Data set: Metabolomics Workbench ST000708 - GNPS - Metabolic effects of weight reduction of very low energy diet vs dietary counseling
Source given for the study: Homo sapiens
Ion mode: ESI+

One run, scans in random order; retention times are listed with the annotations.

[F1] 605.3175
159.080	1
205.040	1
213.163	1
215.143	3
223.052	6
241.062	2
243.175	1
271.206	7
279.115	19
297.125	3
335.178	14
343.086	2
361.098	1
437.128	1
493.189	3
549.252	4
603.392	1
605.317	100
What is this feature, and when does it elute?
Formula C33H50O6P2, ion [M+H]+. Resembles Bis (2,4-di-tert-butylphenyl) pentaerythritol diphosphite (CC(C)(C)c1ccc(OP2OCC3(CO2)COP(Oc2ccc(C(C)(C)C)cc2C(C)(C)C)OC3)c(C(C)(C)C)c1) but not peak for peak; possibly an isomer. It comes off at 7.3 min.
Peak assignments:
605.317 = precursor
335.178 = C19H28O3P+
279.115 = C15H20O3P+
271.206 = C19H27O+
243.175 = C17H23O+
223.052 = C11H12O3P+
215.143 = C15H19O+
213.163 = C16H21+
159.080 = C11H11O+

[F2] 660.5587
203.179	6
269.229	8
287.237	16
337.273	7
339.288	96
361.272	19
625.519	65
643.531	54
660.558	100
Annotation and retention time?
Head-group and chain ions give diacylglycerol: DG 18:1_20:4, C41H70O5, [M+NH4]+. It comes off at 7.6 min.
Peak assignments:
660.558 = precursor
643.531 = C41H71O5+ (NH3 lost)
625.519 = C41H69O4+ (H2O + NH3 lost)
337.273 = C21H37O3+
287.237 = C20H31O+
203.179 = C15H23+

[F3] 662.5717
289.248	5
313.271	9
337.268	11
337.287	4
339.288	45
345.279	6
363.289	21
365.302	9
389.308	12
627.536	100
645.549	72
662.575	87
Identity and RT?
Head-group and chain ions give diacylglycerol: DG 18:1_20:3, C41H72O5, [M+NH4]+. It comes off at 7.9 min.
Peak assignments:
662.575 = precursor
627.536 = C41H71O4+ (H2O + NH3 lost)
363.289 = C23H39O3+
345.279 = C23H37O2+
339.288 = C21H39O3+

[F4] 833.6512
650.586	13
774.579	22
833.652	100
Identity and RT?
Lipid SM 42:3;O2 (C47H91N2O6P, [M+Na]+); chains and positions are not fixed. (p = 1.00). It comes off at 7.4 min.
Peak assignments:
833.652 = precursor
774.579 = C44H82NNaO6P+ (C3H9N lost)

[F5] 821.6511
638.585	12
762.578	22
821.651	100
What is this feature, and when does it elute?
Likely formula C46H91N2O6P ([M+Na]+, ion C46H91N2NaO6P+). Likely class: Sphingolipids. (p = 0.98). It comes off at 7.6 min.
Peak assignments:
821.651 = precursor
762.578 = C43H82NNaO6P+ (C3H9N lost)

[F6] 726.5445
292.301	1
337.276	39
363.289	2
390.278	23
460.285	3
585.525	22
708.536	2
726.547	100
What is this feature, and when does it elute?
Lipid PE O-36:4 (C41H76NO7P, [M+H]+); chains and positions are not fixed. (p = 0.99). It comes off at 6.8 min.
Peak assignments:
726.547 = precursor
708.536 = C41H75NO6P+ (H2O lost)
585.525 = C39H69O3+
460.285 = C23H43NO6P+
363.289 = C23H39O3+
337.276 = C21H37O3+

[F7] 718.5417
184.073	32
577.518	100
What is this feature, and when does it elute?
The ion is C39H77NO8P+. Likely class: Glycerophospholipids. (p = 0.97). It comes off at 6.9 min.
Peak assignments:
577.518 = C37H69O4+
184.073 = C5H15NO4P+

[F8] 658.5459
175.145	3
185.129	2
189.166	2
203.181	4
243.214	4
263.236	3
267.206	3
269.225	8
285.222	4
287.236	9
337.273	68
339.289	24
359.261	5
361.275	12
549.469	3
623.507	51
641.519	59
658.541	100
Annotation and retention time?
Fragments are those of a diacylglycerol. Mass fits DG 38:6, C41H68O5, as [M+NH4]+. It comes off at 7.3 min.
Peak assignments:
658.541 = precursor
623.507 = C41H67O4+ (H2O + NH3 lost)
549.469 = C38H61O2+
361.275 = C23H37O3+
339.289 = C21H39O3+
337.273 = C21H37O3+
287.236 = C20H31O+
285.222 = C20H29O+
269.225 = C20H29+
263.236 = C18H31O+
203.181 = C15H23+

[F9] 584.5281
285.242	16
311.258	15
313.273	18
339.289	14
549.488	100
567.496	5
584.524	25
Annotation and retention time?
Likely formula C35H66O5 ([M+NH4]+, ion C35H70NO5+). Likely class: Glycerolipids. (p = 1.00). It comes off at 7.5 min.
Peak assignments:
584.524 = precursor
567.496 = C35H67O5+ (NH3 lost)
549.488 = C35H65O4+ (H2O + NH3 lost)
339.289 = C21H39O3+
313.273 = C19H37O3+
311.258 = C19H35O3+
285.242 = C17H33O3+

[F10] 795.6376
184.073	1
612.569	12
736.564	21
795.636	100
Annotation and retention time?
Likely formula C44H89N2O6P ([M+Na]+, ion C44H89N2NaO6P+). Likely class: Sphingolipids. (p = 0.95). It comes off at 7.6 min.
Peak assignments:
795.636 = precursor
736.564 = C41H80NNaO6P+ (C3H9N lost)

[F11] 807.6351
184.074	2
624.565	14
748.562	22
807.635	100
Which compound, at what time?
Lipid SM 40:2;O2 (C45H89N2O6P, [M+Na]+); chains and positions are not fixed. (p = 0.99). It comes off at 7.4 min.
Peak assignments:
807.635 = precursor
748.562 = C42H80NNaO6P+ (C3H9N lost)

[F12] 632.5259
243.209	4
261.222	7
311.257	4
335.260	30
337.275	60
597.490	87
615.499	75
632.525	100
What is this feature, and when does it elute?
Fragments are those of a diacylglycerol. Mass fits DG 18:2_18:3, C39H66O5, as [M+NH4]+. It comes off at 7.0 min.
Peak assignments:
632.525 = precursor
615.499 = C39H67O5+ (NH3 lost)
597.490 = C39H65O4+ (H2O + NH3 lost)
337.275 = C21H37O3+
335.260 = C21H35O3+
311.257 = C19H35O3+
261.222 = C18H29O+

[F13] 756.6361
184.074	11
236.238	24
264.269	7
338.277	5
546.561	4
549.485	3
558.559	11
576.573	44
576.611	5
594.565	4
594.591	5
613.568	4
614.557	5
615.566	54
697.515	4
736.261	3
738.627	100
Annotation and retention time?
Likely formula C44H85NO8 ([M+H]+, ion C44H86NO8+). Likely class: Sphingolipids. (p = 0.98). It comes off at 7.4 min.
Peak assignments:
738.627 = C44H84NO7+ (H2O lost)
576.573 = C38H74NO2+
558.559 = C38H72NO+
546.561 = C37H72NO+
264.269 = C18H34N+
236.238 = C16H30N+
184.074 = C9H12O4+•

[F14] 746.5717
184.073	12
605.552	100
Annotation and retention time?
The ion is C41H81NO8P+. Likely class: Glycerophospholipids. (p = 1.00). It comes off at 7.4 min.
Peak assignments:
605.552 = C39H73O4+
184.073 = C5H15NO4P+

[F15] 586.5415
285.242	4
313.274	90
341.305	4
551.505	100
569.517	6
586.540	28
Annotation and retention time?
diacylglycerol; DG 16:0_16:0; C35H68O5; [M+NH4]+. It comes off at 7.9 min.
Peak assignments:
586.540 = precursor
569.517 = C35H69O5+ (NH3 lost)
551.505 = C35H67O4+ (H2O + NH3 lost)
341.305 = C21H41O3+
313.274 = C19H37O3+

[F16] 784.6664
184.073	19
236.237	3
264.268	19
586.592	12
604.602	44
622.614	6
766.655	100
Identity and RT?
Likely formula C46H89NO8 ([M+H]+, ion C46H90NO8+). Likely class: Sphingolipids. (p = 1.00). It comes off at 7.9 min.
Peak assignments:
766.655 = C46H88NO7+ (H2O lost)
622.614 = C40H80NO3+
604.602 = C40H78NO2+
586.592 = C40H76NO+
264.268 = C18H34N+
184.073 = C9H12O4+•

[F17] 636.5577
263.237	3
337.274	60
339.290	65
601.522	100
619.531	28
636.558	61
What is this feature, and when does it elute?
DG 18:1_18:2, C39H70O5, [M+NH4]+; diacylglycerol by its class-specific fragments. Double-bond positions are not determined. It comes off at 7.6 min.
Peak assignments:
636.558 = precursor
619.531 = C39H71O5+ (NH3 lost)
601.522 = C39H69O4+ (H2O + NH3 lost)
339.290 = C21H39O3+
337.274 = C21H37O3+

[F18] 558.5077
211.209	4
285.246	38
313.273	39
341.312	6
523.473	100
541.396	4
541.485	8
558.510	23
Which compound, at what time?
The ion is C33H68NO5+. Likely class: Glycerolipids. (p = 1.00). It comes off at 7.4 min.
Peak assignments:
558.510 = precursor
541.485 = C33H65O5+ (NH3 lost)
523.473 = C33H63O4+ (H2O + NH3 lost)
313.273 = C19H37O3+
285.246 = C20H31N+•

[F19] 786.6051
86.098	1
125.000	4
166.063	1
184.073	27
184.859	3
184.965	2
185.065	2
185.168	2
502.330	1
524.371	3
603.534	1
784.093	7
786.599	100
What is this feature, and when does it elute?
Fragments are those of a phosphatidylcholine. Mass fits PC 36:2, C44H84NO8P, as [M+H]+. It comes off at 6.9 min.
Peak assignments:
786.599 = precursor
603.534 = C39H71O4+
524.371 = C26H55NO7P+
502.330 = C26H49NO6P+
184.073 = C5H15NO4P+
125.000 = C2H6O4P+

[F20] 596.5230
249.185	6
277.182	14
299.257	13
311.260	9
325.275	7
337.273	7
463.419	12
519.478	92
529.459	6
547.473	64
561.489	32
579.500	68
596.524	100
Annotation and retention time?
Likely formula C36H66O5 ([M+NH4]+, ion C36H70NO5+). Likely class: Glycerolipids. (p = 0.99). It comes off at 7.3 min.
Peak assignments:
596.524 = precursor
579.500 = C36H67O5+ (NH3 lost)
561.489 = C36H65O4+ (H2O + NH3 lost)
547.473 = C35H63O4+ (CH7NO lost)
519.478 = C34H63O3+ (C2H7NO2 lost)
463.419 = C33H53N+•
337.273 = C21H37O3+
325.275 = C20H37O3+
311.260 = C22H33N+•
299.257 = C18H35O3+
249.185 = C16H25O2+

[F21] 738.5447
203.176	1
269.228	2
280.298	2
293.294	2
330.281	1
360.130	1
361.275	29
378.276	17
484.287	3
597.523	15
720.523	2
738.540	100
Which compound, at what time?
Likely formula C42H76NO7P ([M+H]+, ion C42H77NO7P+). Likely class: Glycerophospholipids. (p = 0.98). It comes off at 6.9 min.
Peak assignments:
738.540 = precursor
597.523 = C40H69O3+
378.276 = C19H41NO4P+
361.275 = C23H37O3+
269.228 = C20H29+

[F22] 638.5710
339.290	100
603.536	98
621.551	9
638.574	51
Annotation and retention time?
[M+NH4]+ of DG 18:1_18:1, C39H72O5 (rule-based lipid annotation). It comes off at 8.0 min.
Peak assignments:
638.574 = precursor
603.536 = C39H71O4+ (H2O + NH3 lost)
339.290 = C21H39O3+

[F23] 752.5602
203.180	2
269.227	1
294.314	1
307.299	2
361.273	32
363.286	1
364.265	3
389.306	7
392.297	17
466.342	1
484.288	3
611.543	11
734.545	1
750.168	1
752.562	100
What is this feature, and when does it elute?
Lipid PE O-38:5 (C43H78NO7P, [M+H]+); chains and positions are not fixed. (p = 0.97). It comes off at 7.2 min.
Peak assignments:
752.562 = precursor
611.543 = C41H71O3+
392.297 = C27H38NO+
389.306 = C25H41O3+
364.265 = C25H34NO+
361.273 = C23H37O3+
307.299 = C21H39O+
294.314 = C20H40N+
203.180 = C15H23+

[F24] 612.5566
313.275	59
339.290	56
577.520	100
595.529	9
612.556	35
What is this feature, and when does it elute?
Level 3: DG 16:0_18:1 | C37H70O5 | [M+NH4]+. Chain lengths come from the fragments; sn-positions and double-bond positions are open. It comes off at 7.9 min.
Peak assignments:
612.556 = precursor
595.529 = C37H71O5+ (NH3 lost)
577.520 = C37H69O4+ (H2O + NH3 lost)
339.290 = C21H39O3+
313.275 = C19H37O3+

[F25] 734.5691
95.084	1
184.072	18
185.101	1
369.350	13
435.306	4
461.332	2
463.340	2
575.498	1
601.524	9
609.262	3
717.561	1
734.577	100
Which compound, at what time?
Level 3: PC 32:0 | C40H80NO8P | [M+H]+. It comes off at 7.7 min.
Peak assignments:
734.577 = precursor
184.072 = C9H12O4+•

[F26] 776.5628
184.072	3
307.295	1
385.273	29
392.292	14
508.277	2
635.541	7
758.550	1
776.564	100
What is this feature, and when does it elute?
Formula only (level 4): ion C45H79NO7P+; adduct uncertain. It comes off at 7.2 min.
Peak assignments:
776.564 = precursor
635.541 = C43H71O3+
392.292 = C20H43NO4P+

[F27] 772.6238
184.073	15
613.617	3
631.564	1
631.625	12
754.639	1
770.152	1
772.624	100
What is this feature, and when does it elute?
Lipid: PC O-36:2 (C44H86NO7P, [M+H]+). It comes off at 7.7 min.
Peak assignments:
772.624 = precursor
631.564 = C41H75O4+
613.617 = C42H79NO+•
184.073 = C5H15NO4P+

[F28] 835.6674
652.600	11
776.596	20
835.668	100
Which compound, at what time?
Lipid SM 42:2;O2 (C47H93N2O6P, [M+Na]+); chains and positions are not fixed. (p = 0.95). It comes off at 8.0 min.
Peak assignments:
835.668 = precursor
776.596 = C44H84NNaO6P+ (C3H9N lost)
